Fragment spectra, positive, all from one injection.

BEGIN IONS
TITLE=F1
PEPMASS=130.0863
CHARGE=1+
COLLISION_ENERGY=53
57.0702 41 C4H9+
58.0655 75 C3H8N+
60.0560 63
68.0496 85 C4H6N+
70.0653 999 C4H8N+
71.0129 171 C3H3O2+
71.0605 70
74.0965 30
84.0808 38
86.0601 819 C4H8NO+
88.0394 240 C3H6NO2+
94.0654 43 C6H8N+
112.0758 149 C6H10NO+
130.0864 602 C6H12NO2+ (precursor)
END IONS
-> Likely formula C6H11NO2 ([M+H]+, ion C6H12NO2+). Estimated probability 0.71. Elutes at 8.7 min.

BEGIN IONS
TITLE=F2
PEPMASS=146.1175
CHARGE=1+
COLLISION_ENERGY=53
58.0654 155 C3H8N+
58.9953 186
60.0811 999 C3H10N+
64.9273 195
89.0597 102
92.0001 236
92.0062 151
111.9112 68
112.0273 62
126.0470 61
END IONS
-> Ion formula C7H16NO2+; adduct and structure open. Estimated probability 0.99. Elutes at 8.7 min.

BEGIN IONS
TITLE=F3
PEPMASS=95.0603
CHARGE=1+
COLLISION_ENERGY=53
54.0343 999 C3H4N+
55.0420 26
95.0603 34 C5H7N2+ (precursor)
END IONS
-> Ion formula C5H7N2+; adduct and structure open. Estimated probability 1.00. Elutes at 8.8 min.

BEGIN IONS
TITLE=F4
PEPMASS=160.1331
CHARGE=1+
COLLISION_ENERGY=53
55.0546 134 C4H7+
58.0655 360 C3H8N+
59.0495 83 C3H7O+
59.0733 117
60.0811 424 C3H10N+
72.0810 9
73.0648 17 C4H9O+
83.0493 23 C5H7O+
100.0758 41 C5H10NO+
101.0598 109 C5H9O2+
160.1333 999 C8H18NO2+ (precursor)
END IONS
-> Ion formula C8H18NO2+; adduct and structure open. Estimated probability 1.00. Elutes at 8.8 min.

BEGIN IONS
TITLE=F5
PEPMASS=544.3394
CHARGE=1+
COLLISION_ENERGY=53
56.0498 105 C3H6N+
58.0654 49 C3H8N+
60.0811 243 C3H10N+
71.0731 544
72.0764 81
86.0965 999 C5H12N+
87.0998 185
91.0543 30
98.9843 999 H4O4P+
104.1070 76 C5H14NO+
124.9999 742 C2H6O4P+
126.0036 65
184.0734 921 C5H15NO4P+
185.0773 168
END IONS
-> LPC 20:4, C28H50NO7P, [M+H]+; lysophosphatidylcholine by its class-specific fragments. Elutes at 8.9 min.

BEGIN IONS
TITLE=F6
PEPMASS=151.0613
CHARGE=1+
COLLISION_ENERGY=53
55.0295 708 C2H3N2+
61.0017 150
88.0041 175
92.0047 153
95.0601 284 C5H7N2+
107.0351 247 C4H3N4+
110.0350 999 C4H4N3O+
111.0201 252
128.0461 937
135.0300 413 C5H3N4O+
142.8399 154
END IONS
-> Ion formula C6H7N4O+; adduct and structure open. Estimated probability 1.00. Elutes at 8.9 min.

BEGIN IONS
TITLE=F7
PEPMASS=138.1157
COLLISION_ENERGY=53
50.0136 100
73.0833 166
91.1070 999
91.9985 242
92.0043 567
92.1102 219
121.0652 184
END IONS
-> Unknown. Elutes at 8.9 min.

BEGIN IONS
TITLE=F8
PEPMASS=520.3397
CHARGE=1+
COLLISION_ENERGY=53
56.0498 110 C3H6N+
57.9267 57
58.0653 51 C3H8N+
60.0811 242 C3H10N+
71.0731 519
72.0764 100
86.0965 999 C5H12N+
87.0997 239
98.9843 981 H4O4P+
104.1071 88 C5H14NO+
124.9999 774 C2H6O4P+
126.0034 73
184.0734 976 C5H15NO4P+
185.0771 227
END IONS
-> Lipid: LPC 18:2 (C26H50NO7P, [M+H]+). Elutes at 8.9 min.

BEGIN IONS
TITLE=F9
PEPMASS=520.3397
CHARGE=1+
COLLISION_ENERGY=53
56.0499 108 C3H6N+
58.0391 32
58.0654 41 C3H8N+
60.0811 219 C3H10N+
71.0731 488
86.0965 999 C5H12N+
87.0998 72
98.9843 809 H4O4P+
100.9882 35
104.1071 88 C5H14NO+
125.0000 613 C2H6O4P+
184.0735 895 C5H15NO4P+
185.0775 58
186.0781 42
END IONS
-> lysophosphatidylcholine; LPC 18:2; C26H50NO7P; [M+H]+. Double-bond position and branching are not determined. Elutes at 8.9 min.

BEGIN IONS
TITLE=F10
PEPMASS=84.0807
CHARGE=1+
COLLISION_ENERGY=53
56.0499 215 C3H6N+
67.0540 115 C5H7+
84.0809 999 C5H10N+ (precursor)
END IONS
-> Ion formula C5H10N+; adduct and structure open. Estimated probability 1.00. Elutes at 8.9 min.
Possible structures for C5H11NO [M+H-H2O]+ (probability): Prolinol, OCC1CCCN1, p=17%; other, p=83%

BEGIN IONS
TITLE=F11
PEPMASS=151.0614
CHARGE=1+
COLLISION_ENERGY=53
55.0295 69 C2H3N2+
69.0449 20 C3H5N2+
81.0447 23 C4H5N2+
82.0400 51 C3H4N3+
87.0042 50
94.0400 35 C4H4N3+
106.0404 25 C5H4N3+
110.0201 28
110.0350 143 C4H4N3O+
113.9636 30
124.0506 26 C5H6N3O+
131.9746 23
133.0513 64 C6H5N4+
151.0616 999 C6H7N4O+ (precursor)
END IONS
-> Ion formula C6H7N4O+; adduct and structure open. Likely class: Imidazopyrimidines. Estimated probability 1.00. Elutes at 9.0 min.

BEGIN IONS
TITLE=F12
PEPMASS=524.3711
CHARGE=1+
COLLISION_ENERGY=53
56.0499 136 C3H6N+
58.0654 90 C3H8N+
60.0811 448 C3H10N+
61.0845 61
71.0731 583
72.0764 97
86.0965 999 C5H12N+
87.0998 207
98.9843 714 H4O4P+
104.1071 670 C5H14NO+
105.1104 168
125.0000 516 C2H6O4P+
184.0735 635 C5H15NO4P+
185.0772 136
END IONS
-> LPC 18:0, C26H54NO7P, [M+H]+; lysophosphatidylcholine by its class-specific fragments. Elutes at 9.0 min.

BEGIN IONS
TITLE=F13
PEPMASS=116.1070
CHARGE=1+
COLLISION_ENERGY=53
56.0498 56 C3H6N+
58.0655 26
69.0700 57 C5H9+
70.0653 563 C4H8N+
71.0130 138
81.0699 21
88.0396 109
91.9995 34
92.0058 66
98.0965 980 C6H12N+
116.1071 999 C6H14NO+ (precursor)
END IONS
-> Ion formula C6H14NO+; adduct and structure open. Estimated probability 1.00. Elutes at 9.0 min.

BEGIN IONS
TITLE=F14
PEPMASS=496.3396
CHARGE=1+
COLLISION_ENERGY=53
56.0499 102 C3H6N+
57.0702 45 C4H9+
58.0655 62 C3H8N+
60.0811 246 C3H10N+
71.0731 486
86.0965 951 C5H12N+
98.9843 565 H4O4P+
104.1071 292 C5H14NO+
125.0000 569 C2H6O4P+
184.0735 806 C5H15NO4P+
478.3302 36
496.3402 999 C24H51NO7P+ (precursor)
END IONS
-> [M+H]+ of LPC 16:0, C24H50NO7P (rule-based lipid annotation). Elutes at 9.0 min.

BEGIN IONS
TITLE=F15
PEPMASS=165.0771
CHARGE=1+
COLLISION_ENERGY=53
54.0342 42 C3H4N+
55.0293 27 C2H3N2+
65.9506 22
69.0447 77 C3H5N2+
77.0911 68
81.0446 76 C4H5N2+
92.0045 41
96.0556 50 C4H6N3+
97.9684 28
108.0558 110 C5H6N3+
124.0505 92 C5H6N3O+
126.0657 32 C5H8N3O+
165.0773 999 C7H9N4O+ (precursor)
END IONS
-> Ion formula C7H9N4O+; adduct and structure open. Likely class: Imidazopyrimidines. Estimated probability 1.00. Elutes at 9.0 min.

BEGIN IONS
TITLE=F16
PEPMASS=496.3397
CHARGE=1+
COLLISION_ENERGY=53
56.0499 166 C3H6N+
58.0655 107 C3H8N+
60.0811 406 C3H10N+
61.0844 61
71.0731 565
72.0764 107
86.0965 999 C5H12N+
87.0998 254
98.9843 769 H4O4P+
104.1071 748 C5H14NO+
105.1104 190
125.0000 608 C2H6O4P+
184.0735 630 C5H15NO4P+
185.0771 151
END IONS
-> [M+H]+ of LPC 16:0, C24H50NO7P (rule-based lipid annotation). Elutes at 9.0 min.

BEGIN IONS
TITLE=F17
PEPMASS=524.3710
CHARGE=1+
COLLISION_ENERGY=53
56.0498 154 C3H6N+
60.0811 461 C3H10N+
71.0731 592
72.0764 109
86.0965 999 C5H12N+
87.0998 234
98.9842 695 H4O4P+
100.9886 106
104.1071 615 C5H14NO+
105.1104 262
125.0001 509 C2H6O4P+
184.0735 505 C5H15NO4P+
185.0777 146
186.0782 118
END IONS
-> Level 3: LPC 18:0 | C26H54NO7P | [M+H]+. Elutes at 9.1 min.

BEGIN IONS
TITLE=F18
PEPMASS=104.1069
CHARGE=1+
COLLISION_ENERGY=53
58.0655 118 C3H8N+
59.0733 18
60.0811 317 C3H10N+
104.1071 999 C5H14NO+ (precursor)
END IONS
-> Ion formula C5H14NO+; adduct and structure open. Likely class: Organonitrogen compounds. May be an in-source fragment. Estimated probability 1.00. Elutes at 9.1 min.

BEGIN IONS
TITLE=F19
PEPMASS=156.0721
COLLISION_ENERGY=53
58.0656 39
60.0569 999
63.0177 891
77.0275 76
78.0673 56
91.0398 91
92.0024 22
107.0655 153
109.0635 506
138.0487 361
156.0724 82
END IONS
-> Not annotated. Elutes at 9.1 min.

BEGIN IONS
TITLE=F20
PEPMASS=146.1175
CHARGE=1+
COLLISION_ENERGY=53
58.0655 129 C3H8N+
60.0810 40
62.9292 26
86.0965 999 C5H12N+
87.0441 89 C4H7O2+
146.1178 356 C7H16NO2+ (precursor)
END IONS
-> Ion formula C7H16NO2+; adduct and structure open. Likely class: Carboxylic acids and derivatives. Estimated probability 1.00. Elutes at 9.1 min.

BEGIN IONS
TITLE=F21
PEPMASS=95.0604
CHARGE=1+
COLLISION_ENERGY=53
54.0343 999 C3H4N+
55.0421 28
95.0605 29 C5H7N2+ (precursor)
END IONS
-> Ion formula C5H7N2+; adduct and structure open. Estimated probability 1.00. Elutes at 9.2 min.

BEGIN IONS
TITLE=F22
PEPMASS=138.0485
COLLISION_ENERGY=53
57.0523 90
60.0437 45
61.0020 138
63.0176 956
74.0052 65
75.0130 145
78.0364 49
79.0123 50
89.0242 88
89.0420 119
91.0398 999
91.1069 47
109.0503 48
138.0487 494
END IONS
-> Not annotated. Elutes at 9.2 min.

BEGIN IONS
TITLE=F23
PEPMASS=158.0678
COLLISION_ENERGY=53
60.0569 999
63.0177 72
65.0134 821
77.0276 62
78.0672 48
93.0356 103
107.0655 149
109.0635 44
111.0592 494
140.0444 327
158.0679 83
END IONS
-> Unassigned. Elutes at 9.2 min.

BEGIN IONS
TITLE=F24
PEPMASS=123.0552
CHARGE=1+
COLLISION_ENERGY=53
53.0389 23 C4H5+
66.9897 18
68.0496 29 C4H6N+
78.0338 42 C5H4N+
80.0496 350 C5H6N+
92.0036 21
95.0604 123
96.0445 136 C5H6NO+
123.0554 999 C6H7N2O+ (precursor)
END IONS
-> Level 2: Nicotinamide | C6H6N2O | [M+H]+ | NC(=O)c1cccnc1. Elutes at 9.2 min.

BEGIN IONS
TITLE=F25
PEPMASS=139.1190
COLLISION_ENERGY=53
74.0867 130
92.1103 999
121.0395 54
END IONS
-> Unassigned. Elutes at 9.3 min.

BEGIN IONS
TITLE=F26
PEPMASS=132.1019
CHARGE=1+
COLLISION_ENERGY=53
55.0546 29
69.0701 108 C5H9+
86.0965 999 C5H12N+
96.0808 87 C6H10N+
114.0915 171 C6H12NO+
132.1023 36 C6H14NO2+ (precursor)
END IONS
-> Ion formula C6H14NO2+; adduct and structure open. Likely class: Carboxylic acids and derivatives. Estimated probability 1.00. Elutes at 9.3 min.

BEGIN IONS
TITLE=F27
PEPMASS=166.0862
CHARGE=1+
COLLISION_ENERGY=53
79.0543 46 C6H7+ (piece *c1ccccc1)
91.0544 64 C7H7+ benzyl/tropylium
93.0700 38 C7H9+ (piece *Cc1ccccc1)
95.0492 112 C6H7O+
103.0544 382 C8H7+
105.0452 32
107.0492 21 C7H7O+
118.0653 21 C8H8N+
120.0809 999 C8H10N+ phenylalanine immonium
166.0868 72 C9H12NO2+ (precursor)
END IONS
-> Putatively Phenylalanine (C9H11NO2, [M+H]+): NC(Cc1ccccc1)C(=O)O. Elutes at 9.4 min.

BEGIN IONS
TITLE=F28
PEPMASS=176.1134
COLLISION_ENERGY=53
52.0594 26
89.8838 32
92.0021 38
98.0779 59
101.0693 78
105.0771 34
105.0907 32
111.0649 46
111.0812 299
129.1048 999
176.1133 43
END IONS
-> Unassigned. Elutes at 9.4 min.

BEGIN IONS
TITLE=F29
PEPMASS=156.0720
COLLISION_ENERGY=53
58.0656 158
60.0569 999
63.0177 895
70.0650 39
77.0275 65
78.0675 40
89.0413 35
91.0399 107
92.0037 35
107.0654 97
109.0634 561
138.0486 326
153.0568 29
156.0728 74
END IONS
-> Not annotated. Elutes at 9.5 min.

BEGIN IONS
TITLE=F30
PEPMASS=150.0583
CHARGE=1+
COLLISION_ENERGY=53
56.0499 999 C3H6N+
61.0110 933 C2H5S+
74.0237 73 C2H4NO2+
74.0601 75 C3H8NO+
85.0279 41 C4H5O2+
87.0264 96 C4H7S+
102.0552 151 C4H8NO2+
104.0530 579 C4H10NS+
133.0319 417 C5H9O2S+
150.0584 75 C5H12NO2S+ (precursor)
END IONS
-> [M+H]+ of Methionine (C5H11NO2S); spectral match. CSCCC(N)C(=O)O. Elutes at 9.5 min.

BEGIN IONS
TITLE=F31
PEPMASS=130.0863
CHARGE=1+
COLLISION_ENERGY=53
57.0702 152 C4H9+
60.0559 104
70.0289 35
70.0652 63 C4H8N+
71.0129 780 C3H3O2+
71.0604 98
74.0964 122 C4H12N+
84.0443 35
84.0808 140 C5H10N+
85.0398 107
88.0394 999 C3H6NO2+
89.0792 34
113.9640 33
130.0863 97 C6H12NO2+ (precursor)
END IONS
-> Likely formula C6H11NO2 ([M+H]+, ion C6H12NO2+). Estimated probability 0.94. Elutes at 9.5 min.
Possible structures for C6H11NO2 [M+H]+ (probability): CC(C)NC(=O)C=CO (in silico), p=9%; 3-propoxyprop-2-enamide, CCCOC=CC(N)=O, p=3%; 3-hydroxy-N-propylprop-2-enamide, CCCNC(=O)C=CO, p=3%; other, p=85%

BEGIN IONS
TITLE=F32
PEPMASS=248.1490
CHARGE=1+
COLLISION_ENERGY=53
57.0338 70 C3H5O+
58.0372 22
58.0654 30
60.0810 71 C3H10N+
61.0845 35
85.0285 999 C4H5O2+
85.0840 30
86.0318 596
87.0439 29
92.0030 26
103.0391 98 C4H7O3+
104.0424 63
145.1060 37
190.0793 61
END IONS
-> CAR 4:0;O, C11H21NO5, [M+H]+; acylcarnitine by its class-specific fragments. Elutes at 9.5 min.

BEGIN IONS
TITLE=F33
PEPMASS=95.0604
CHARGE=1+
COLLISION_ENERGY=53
54.0343 999 C3H4N+
55.0420 25
95.0604 26 C5H7N2+ (precursor)
END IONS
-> Ion formula C5H7N2+; adduct and structure open. Estimated probability 1.00. Elutes at 9.5 min.

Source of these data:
Instrument: Thermo Q Exactive Orbitrap
Study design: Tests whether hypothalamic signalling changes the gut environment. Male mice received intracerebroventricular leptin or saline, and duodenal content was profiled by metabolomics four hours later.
Run type: pooled QC
Sample: treatment group: Quality Control; chromatography: HILIC; Merck SeQuant ZIC-HILIC (150 x 2.1 mm, 5 µm); material: Duodenum
Title: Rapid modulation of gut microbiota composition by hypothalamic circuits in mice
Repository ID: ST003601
